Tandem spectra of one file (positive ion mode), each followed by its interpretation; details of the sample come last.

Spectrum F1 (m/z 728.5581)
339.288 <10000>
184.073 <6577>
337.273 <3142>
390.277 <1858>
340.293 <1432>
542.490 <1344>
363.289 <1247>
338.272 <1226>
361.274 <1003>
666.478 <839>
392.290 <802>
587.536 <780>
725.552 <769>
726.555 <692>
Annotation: The ion is C41H79NO7P+. RT 9.9 min.
Peak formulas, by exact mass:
  m/z 542.490 C36H64NO2+
  m/z 390.277 C27H36NO+
  m/z 363.289 C23H39O3+
  m/z 361.274 C23H37O3+
  m/z 339.288 C21H39O3+
  m/z 337.273 C21H37O3+
  m/z 184.073 C5H15NO4P+

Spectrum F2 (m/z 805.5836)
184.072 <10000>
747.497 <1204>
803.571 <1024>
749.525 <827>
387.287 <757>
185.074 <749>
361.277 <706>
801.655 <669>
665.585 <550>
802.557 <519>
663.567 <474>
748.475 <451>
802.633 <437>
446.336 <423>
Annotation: Unknown. RT 10.1 min.

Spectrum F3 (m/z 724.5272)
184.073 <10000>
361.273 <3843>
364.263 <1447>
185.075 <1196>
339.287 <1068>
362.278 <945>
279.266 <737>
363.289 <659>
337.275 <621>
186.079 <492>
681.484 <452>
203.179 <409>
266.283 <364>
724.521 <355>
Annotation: The ion is C41H75NO7P+. RT 10.3 min.
Peak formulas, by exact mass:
  m/z 724.521 C41H75NO7P+ (precursor)
  m/z 681.484 C39H70O7P+ (C2H5N lost)
  m/z 364.263 C25H34NO+
  m/z 363.289 C23H39O3+
  m/z 361.273 C23H37O3+
  m/z 203.179 C15H23+
  m/z 184.073 C5H15NO4P+

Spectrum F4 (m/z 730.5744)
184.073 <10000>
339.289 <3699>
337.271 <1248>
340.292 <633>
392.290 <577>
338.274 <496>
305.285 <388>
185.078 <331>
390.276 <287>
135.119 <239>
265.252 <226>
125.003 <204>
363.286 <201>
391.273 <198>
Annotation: The ion is C41H81NO7P+. RT 10.3 min.
Peak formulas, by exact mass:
  m/z 392.290 C20H43NO4P+
  m/z 339.289 C21H39O3+
  m/z 184.073 C5H15NO4P+

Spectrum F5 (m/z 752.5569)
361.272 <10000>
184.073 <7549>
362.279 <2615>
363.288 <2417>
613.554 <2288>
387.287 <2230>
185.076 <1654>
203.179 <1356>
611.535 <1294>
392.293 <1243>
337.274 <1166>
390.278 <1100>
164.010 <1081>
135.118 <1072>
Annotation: The ion is C43H79NO7P+. RT 10.4 min.
Peak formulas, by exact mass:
  m/z 613.554 C41H73O3+
  m/z 392.293 C27H38NO+
  m/z 390.278 C27H36NO+
  m/z 363.288 C23H39O3+
  m/z 361.272 C23H37O3+
  m/z 337.274 C24H35N+•
  m/z 203.179 C15H23+
  m/z 184.073 C5H15NO4P+
  m/z 164.010 C4H7NO4P+

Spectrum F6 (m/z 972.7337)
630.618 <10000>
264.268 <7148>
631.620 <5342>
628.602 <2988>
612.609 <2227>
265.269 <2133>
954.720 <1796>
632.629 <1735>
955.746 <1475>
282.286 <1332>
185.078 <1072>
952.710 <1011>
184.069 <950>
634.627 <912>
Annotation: Ion C54H102NO13+, likely [M+H]+ of C54H101NO13; structure open. RT 10.4 min.
Peak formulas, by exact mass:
  m/z 954.720 C54H100NO12+ (H2O lost)
  m/z 630.618 C42H80NO2+
  m/z 628.602 C42H78NO2+
  m/z 264.268 C18H34N+

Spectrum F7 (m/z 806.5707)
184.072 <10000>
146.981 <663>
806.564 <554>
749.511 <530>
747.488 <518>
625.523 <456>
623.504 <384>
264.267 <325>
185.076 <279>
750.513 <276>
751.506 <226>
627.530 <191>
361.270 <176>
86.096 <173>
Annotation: Ion C46H81NO8P+, likely [M+H]+ of C46H80NO8P; structure open. Likely class: Glycerophospholipids. RT 10.5 min.
Peak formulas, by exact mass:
  m/z 806.564 C46H81NO8P+ (precursor)
  m/z 184.072 C5H15NO4P+

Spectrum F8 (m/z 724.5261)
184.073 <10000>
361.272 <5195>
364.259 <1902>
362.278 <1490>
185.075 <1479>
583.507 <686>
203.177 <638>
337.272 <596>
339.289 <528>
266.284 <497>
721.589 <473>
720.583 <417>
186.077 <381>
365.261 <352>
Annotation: The ion is C41H75NO7P+. RT 10.9 min.
Peak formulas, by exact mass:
  m/z 583.507 C39H67O3+
  m/z 364.259 C18H39NO4P+
  m/z 361.272 C23H37O3+
  m/z 337.272 C21H37O3+
  m/z 266.284 C18H36N+
  m/z 184.073 C5H15NO4P+

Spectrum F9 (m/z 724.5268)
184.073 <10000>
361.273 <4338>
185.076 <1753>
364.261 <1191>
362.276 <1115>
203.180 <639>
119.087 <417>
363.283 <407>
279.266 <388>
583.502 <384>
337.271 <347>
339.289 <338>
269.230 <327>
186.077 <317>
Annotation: The ion is C41H75NO7P+. Likely class: Glycerophospholipids. RT 10.9 min.
Peak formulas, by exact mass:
  m/z 364.261 C18H39NO4P+
  m/z 361.273 C23H37O3+
  m/z 184.073 C5H15NO4P+

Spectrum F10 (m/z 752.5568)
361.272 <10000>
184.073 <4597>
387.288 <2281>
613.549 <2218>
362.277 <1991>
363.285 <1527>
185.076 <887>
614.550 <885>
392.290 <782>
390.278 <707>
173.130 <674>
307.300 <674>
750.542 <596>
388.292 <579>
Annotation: The ion is C43H79NO7P+. Likely class: Glycerophospholipids. RT 10.9 min.
Peak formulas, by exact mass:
  m/z 390.278 C27H36NO+
  m/z 387.288 C25H39O3+
  m/z 361.272 C23H37O3+
  m/z 184.073 C5H15NO4P+

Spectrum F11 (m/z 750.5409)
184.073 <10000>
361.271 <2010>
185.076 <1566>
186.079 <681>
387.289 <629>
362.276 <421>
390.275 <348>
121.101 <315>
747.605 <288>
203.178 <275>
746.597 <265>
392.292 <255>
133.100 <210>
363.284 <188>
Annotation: The ion is C43H77NO7P+. RT 10.9 min.
Peak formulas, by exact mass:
  m/z 387.289 C25H39O3+
  m/z 361.271 C23H37O3+
  m/z 184.073 C5H15NO4P+

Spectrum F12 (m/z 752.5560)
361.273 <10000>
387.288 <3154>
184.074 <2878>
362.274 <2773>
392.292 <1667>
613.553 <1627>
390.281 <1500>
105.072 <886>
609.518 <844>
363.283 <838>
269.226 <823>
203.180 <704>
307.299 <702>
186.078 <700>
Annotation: The ion is C43H79NO7P+. RT 11.1 min.
Peak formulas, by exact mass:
  m/z 613.553 C41H73O3+
  m/z 609.518 C34H74O6P+
  m/z 387.288 C25H39O3+
  m/z 361.273 C23H37O3+
  m/z 307.299 C21H39O+
  m/z 269.226 C20H29+
  m/z 203.180 C15H23+

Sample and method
Species: Homo sapiens
Instrument: maXis
Clinical group: cystic fibrosis
Material: sputum
Extract: ethyl acetate and methanol
Method: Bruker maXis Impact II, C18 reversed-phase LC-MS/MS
Study: Longitudinal CF Sputum Samples
Tags: Cystic Fibrosis
